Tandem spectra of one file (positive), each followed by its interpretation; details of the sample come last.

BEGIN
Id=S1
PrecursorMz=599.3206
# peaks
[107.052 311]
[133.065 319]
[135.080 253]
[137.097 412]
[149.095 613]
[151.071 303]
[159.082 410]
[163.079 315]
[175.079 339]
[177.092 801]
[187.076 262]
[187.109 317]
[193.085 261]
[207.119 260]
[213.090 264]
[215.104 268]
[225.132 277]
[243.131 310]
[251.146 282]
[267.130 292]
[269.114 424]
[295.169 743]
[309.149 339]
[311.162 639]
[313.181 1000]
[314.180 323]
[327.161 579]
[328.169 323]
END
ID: Unassigned. RT 8.1 min.

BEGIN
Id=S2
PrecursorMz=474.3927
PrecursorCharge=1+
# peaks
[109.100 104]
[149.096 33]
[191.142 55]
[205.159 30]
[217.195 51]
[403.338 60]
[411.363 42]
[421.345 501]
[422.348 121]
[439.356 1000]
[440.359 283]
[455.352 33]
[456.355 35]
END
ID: C30H52NO3+; most likely C30H48O3 as [M+NH4]+. No structure assigned. RT 8.2 min.

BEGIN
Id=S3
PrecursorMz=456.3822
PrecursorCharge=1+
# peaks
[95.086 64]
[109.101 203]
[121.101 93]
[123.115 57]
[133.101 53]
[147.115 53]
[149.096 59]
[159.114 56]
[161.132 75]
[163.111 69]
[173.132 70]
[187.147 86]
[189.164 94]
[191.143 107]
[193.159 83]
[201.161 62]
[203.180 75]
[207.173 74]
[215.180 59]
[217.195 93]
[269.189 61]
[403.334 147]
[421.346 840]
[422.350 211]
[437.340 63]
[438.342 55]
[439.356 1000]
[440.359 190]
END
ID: C30H50NO2+; most likely C30H46O2 as [M+NH4]+. No structure assigned. RT 8.2 min.

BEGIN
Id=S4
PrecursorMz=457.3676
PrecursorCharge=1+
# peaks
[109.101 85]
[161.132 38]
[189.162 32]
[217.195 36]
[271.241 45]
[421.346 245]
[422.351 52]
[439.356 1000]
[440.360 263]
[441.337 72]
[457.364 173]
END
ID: Level 3: related to the [M+H-H2O]+ ion of 12-Ketolithocholic acid, CC(CCC(=O)O)C1CCC2C3CCC4CC(O)CCC4(C)C3CC(=O)C12C, with +C6H12 (+84.0939 Da). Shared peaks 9, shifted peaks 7. That gives C30H49O3+. The formula is firmer than the structure. RT 8.6 min.

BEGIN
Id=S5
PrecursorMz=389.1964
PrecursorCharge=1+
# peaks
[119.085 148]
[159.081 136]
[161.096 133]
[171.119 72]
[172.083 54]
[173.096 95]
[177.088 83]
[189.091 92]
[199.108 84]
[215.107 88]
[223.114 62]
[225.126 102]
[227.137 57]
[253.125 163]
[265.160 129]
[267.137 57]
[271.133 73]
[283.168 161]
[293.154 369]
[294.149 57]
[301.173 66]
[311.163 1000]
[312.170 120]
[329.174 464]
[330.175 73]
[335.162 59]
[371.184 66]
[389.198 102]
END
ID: Ion formula C22H29O6+; adduct and structure open. Class: Prenol lipids. RT 8.6 min.

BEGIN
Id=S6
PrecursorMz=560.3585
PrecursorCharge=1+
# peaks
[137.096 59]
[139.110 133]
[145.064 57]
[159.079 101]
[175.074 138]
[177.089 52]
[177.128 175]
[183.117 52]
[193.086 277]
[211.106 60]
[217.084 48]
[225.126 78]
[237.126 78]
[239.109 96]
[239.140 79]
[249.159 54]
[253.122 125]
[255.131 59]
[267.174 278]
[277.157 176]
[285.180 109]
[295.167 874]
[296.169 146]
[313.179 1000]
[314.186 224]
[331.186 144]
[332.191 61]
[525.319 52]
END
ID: C32H50NO7+; most likely C32H46O7 as [M+NH4]+. No structure assigned. Class: Prenol lipids. RT 8.6 min.

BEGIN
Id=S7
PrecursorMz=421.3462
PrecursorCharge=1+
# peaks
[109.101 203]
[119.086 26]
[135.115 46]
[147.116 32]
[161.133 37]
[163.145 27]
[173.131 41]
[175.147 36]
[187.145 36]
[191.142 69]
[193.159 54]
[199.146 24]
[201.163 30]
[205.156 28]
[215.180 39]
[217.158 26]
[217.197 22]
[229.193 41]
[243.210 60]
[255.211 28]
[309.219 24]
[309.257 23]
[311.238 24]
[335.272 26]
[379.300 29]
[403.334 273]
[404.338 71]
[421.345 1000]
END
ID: Ion formula C30H45O+; adduct and structure open. RT 8.7 min.

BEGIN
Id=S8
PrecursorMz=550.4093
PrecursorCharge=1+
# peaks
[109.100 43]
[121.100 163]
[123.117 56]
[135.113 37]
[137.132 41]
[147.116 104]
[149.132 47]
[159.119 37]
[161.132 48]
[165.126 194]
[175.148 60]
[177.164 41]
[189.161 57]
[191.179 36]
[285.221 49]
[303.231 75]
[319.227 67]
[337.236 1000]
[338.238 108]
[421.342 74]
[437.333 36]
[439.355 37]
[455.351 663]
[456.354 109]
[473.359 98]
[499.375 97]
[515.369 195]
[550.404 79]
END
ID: C32H56NO6+; most likely C32H52O6 as [M+NH4]+. No structure assigned. RT 8.7 min.

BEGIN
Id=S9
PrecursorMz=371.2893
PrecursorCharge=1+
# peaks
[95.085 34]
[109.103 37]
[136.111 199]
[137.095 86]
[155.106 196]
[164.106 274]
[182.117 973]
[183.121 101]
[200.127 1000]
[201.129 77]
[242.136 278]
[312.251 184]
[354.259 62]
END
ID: Ion formula C20H39N2O4+; adduct and structure open. Class: Fatty Acyls. RT 8.8 min.

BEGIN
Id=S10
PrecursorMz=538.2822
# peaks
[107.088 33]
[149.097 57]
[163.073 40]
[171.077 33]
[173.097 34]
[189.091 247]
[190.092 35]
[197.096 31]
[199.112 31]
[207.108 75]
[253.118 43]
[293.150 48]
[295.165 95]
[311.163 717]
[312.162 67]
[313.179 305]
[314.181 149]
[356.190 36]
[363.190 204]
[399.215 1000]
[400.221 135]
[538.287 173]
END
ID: No annotation. RT 8.8 min.

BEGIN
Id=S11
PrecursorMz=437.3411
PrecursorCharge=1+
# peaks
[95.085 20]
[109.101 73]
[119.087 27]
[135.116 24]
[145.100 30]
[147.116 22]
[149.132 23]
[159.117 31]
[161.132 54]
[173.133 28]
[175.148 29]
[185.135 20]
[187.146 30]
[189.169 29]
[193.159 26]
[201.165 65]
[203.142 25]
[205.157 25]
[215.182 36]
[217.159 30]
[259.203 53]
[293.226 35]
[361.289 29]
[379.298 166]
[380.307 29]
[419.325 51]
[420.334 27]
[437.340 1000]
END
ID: Ion formula C30H45O2+; adduct and structure open. RT 8.9 min.

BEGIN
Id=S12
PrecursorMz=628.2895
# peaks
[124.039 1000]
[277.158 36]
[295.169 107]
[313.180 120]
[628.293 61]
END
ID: Unassigned. RT 8.9 min.

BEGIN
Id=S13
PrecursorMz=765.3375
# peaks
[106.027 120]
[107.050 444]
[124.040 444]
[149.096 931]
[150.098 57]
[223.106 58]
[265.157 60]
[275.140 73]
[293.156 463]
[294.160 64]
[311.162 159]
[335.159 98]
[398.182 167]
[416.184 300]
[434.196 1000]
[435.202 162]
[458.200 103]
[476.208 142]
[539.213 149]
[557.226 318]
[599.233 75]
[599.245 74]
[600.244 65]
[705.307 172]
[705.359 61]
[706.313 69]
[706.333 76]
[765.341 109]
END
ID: Not annotated. RT 9.0 min.

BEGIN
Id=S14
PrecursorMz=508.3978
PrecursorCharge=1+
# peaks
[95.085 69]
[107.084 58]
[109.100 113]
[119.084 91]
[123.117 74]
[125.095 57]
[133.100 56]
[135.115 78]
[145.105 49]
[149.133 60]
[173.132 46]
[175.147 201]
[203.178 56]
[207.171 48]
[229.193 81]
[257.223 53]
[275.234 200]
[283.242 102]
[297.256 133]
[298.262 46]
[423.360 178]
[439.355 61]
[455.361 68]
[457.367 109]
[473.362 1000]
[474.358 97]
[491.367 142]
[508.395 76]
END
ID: Main product ions: 473.362 C30H49O4+, 275.234 C19H31O+, 175.147 C13H19+. C30H54NO5+; most likely C30H50O5 as [M+NH4]+. No structure assigned. RT 9.0 min.

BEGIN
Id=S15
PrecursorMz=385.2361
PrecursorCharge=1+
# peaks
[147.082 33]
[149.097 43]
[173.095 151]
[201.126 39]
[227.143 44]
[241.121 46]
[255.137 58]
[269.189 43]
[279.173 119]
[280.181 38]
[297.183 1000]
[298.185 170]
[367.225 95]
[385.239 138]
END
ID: Ion formula C24H33O4+; adduct and structure open. Class: Prenol lipids. RT 9.0 min.

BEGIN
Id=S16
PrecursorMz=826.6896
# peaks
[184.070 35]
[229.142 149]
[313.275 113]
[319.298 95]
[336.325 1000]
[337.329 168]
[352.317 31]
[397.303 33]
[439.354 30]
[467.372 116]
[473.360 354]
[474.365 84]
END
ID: Unknown. RT 9.1 min.

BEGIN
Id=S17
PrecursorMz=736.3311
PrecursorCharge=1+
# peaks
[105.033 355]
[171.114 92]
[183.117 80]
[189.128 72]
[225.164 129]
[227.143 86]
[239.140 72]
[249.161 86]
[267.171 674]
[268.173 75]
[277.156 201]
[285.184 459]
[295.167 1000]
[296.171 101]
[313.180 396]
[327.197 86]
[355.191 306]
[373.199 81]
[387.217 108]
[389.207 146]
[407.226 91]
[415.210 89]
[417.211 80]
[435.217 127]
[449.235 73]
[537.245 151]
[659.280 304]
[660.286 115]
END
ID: Assigned ions: 659.280 C38H43O10+, 537.245 C31H37O8+, 389.207 C26H29O3+, 295.167 C20H23O2+, 285.184 C19H25O2+, 105.033 C7H5O+. Ion formula C40H50NO12+; adduct and structure open. RT 9.1 min.

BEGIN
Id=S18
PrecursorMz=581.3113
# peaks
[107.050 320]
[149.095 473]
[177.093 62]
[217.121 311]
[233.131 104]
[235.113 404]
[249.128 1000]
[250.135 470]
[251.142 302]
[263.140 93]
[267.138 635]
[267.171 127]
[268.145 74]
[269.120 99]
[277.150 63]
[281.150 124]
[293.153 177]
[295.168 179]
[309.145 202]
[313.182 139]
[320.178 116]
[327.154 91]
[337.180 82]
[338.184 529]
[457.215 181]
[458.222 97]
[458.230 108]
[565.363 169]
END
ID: Unknown. RT 9.2 min.

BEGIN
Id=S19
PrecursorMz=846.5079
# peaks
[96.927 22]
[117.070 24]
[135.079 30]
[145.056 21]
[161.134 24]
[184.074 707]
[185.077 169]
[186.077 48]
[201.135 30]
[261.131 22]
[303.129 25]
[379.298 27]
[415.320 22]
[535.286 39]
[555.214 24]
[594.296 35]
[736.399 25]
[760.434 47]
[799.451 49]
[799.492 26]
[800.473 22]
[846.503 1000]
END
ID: No confident match or formula. RT 9.3 min.

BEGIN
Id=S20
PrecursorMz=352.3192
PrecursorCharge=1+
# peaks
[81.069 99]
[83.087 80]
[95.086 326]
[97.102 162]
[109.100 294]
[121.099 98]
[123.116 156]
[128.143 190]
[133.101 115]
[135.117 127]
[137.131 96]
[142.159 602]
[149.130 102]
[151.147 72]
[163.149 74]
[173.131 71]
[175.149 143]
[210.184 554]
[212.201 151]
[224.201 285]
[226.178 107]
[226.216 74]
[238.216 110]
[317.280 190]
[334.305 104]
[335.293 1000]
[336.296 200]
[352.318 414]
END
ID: Fragment formulas: 335.293 C22H39O2+, 224.201 C14H26NO+, 210.184 C13H24NO+, 142.159 C9H20N+, 109.100 C8H13+, 95.086 C7H11+. Ion formula C22H42NO2+; adduct and structure open. RT 9.3 min.

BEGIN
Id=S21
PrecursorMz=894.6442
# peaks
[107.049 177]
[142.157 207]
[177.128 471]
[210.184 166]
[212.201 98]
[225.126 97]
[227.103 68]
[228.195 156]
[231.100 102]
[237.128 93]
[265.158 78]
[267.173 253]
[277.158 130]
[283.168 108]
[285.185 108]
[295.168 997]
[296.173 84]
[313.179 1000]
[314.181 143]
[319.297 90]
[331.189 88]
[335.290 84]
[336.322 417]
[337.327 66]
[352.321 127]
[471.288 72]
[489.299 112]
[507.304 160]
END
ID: Not annotated. RT 9.4 min.

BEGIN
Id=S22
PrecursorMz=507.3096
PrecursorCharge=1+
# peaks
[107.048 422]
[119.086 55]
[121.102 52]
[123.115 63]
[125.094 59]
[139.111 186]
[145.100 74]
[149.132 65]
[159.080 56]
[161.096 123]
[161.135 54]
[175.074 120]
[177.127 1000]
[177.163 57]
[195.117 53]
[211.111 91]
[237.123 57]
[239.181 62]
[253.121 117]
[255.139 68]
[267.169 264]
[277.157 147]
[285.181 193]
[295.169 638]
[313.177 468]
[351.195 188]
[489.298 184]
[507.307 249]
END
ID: Ion formula C32H43O5+; adduct and structure open. RT 9.4 min.

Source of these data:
Organism: Euphorbia amygdaloides
Mass spectrometer: Maxis II q-TOF
Preparation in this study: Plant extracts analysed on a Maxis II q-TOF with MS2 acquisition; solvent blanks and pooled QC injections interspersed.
Study: Various plant parts
Tags: Euphorbia, LC-MS
